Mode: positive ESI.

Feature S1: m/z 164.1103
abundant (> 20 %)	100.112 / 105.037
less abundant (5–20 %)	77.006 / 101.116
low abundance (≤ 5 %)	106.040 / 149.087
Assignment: Likely formula C7H17NOS ([M+H]+, ion C7H18NOS+). Likely class: Organonitrogen compounds. RT = 34 s.
Chance of each structure for C7H17NOS [M+H]+: 3-methylsulfinyl-N-propylpropan-1-amine, CCCNCCCS(C)=O (0.22); 3-methylsulfinyl-N-propan-2-ylpropan-1-amine, CC(C)NCCCS(C)=O (0.07); other (0.71)
Peaks: 77.006 = C2H5OS+ (C5H13N lost); 100.112 = C6H14N+ (CH4OS lost); 105.037 = C4H9OS+ (C3H9N lost)

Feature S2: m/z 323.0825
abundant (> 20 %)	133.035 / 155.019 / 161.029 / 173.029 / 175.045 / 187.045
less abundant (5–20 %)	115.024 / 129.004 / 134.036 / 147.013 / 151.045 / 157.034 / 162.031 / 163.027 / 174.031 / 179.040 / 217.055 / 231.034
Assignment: Not annotated. RT = 38 s

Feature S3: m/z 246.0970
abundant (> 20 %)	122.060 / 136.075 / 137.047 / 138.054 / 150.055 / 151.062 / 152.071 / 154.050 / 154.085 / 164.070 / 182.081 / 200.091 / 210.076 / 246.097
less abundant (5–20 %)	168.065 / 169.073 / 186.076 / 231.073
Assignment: Composition C10H16NO6+; not identified further. Likely class: Carboxylic acids and derivatives. RT = 47 s.
Peaks: 122.060 = C7H8NO+ (C3H8O5 lost); 136.075 = C8H10NO+ (C2H6O5 lost); 137.047 = C7H7NO2+•; 138.054 = C7H8NO2+ (C3H8O4 lost); 150.055 = C8H8NO2+ (C2H8O4 lost); 151.062 = C8H9NO2+•; 152.071 = C8H10NO2+ (C2H6O4 lost); 154.050 = C7H8NO3+ (C3H8O3 lost); 154.085 = C8H12NO2+ (C2H4O4 lost); 164.070 = C9H10NO2+ (CH6O4 lost); 168.065 = C8H10NO3+ (C2H6O3 lost); 169.073 = C8H11NO3+•; 182.081 = C9H12NO3+ (CH2O2 + H2O lost); 186.076 = C8H12NO4+ (C2H4O2 lost); 200.091 = C9H14NO4+ (CH2O2 lost); 210.076 = C10H12NO4+ (2 H2O lost); 231.073 = C9H13NO6+•; 246.097 = precursor

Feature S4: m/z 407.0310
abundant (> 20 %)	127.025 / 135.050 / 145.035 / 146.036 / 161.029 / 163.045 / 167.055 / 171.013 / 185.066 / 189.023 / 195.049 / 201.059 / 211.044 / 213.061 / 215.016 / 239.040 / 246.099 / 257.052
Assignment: Level 4: C18H9F3N2O4S | [M+H]+. RT = 49 s

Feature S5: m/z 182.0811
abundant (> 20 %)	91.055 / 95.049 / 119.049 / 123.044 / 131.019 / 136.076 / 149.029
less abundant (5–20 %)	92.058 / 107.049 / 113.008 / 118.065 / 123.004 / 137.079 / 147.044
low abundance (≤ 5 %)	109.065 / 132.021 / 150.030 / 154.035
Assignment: [M+H]+ of C9H11NO3. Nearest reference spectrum Tyrosine, c1cc(CC(N)C(=O)O)ccc1O; the fit is partial, so an isomer is as likely. (Organic acids and derivatives > Carboxylic acids and derivatives). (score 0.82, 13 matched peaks). RT = 53 s.
Peaks: 91.055 = C7H7+ (C2H5NO3 lost); 95.049 = C6H7O+ (C3H5NO2 lost); 107.049 = C7H7O+ (C2H5NO2 lost); 109.065 = C7H9O+ (C2H3NO2 lost); 118.065 = C8H8N+ (CH2O2 + H2O lost); 119.049 = C8H7O+ (CH5NO2 lost); 123.044 = C7H7O2+ (C2H5NO lost); 136.076 = C8H10NO+ (CH2O2 lost); 147.044 = C9H7O2+ (H2O + NH3 lost)

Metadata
Species: Halymenia
Acquired on: maXis
Study design: Untargeted LC-MS/MS profiling of extracts from different seaweed species collected in Hawaii. The design compares species; there are no interventions.
Preparation in this study: 50% methanol/water extracts of dried seaweed; LC-MS/MS on a Bruker maXis qTOF.
Sample metadata: extract: 50% methanol/water; material: seaweed thallus
Project: Macroalgae samples from Kona, HI
Tags: seaweed, macroalgae
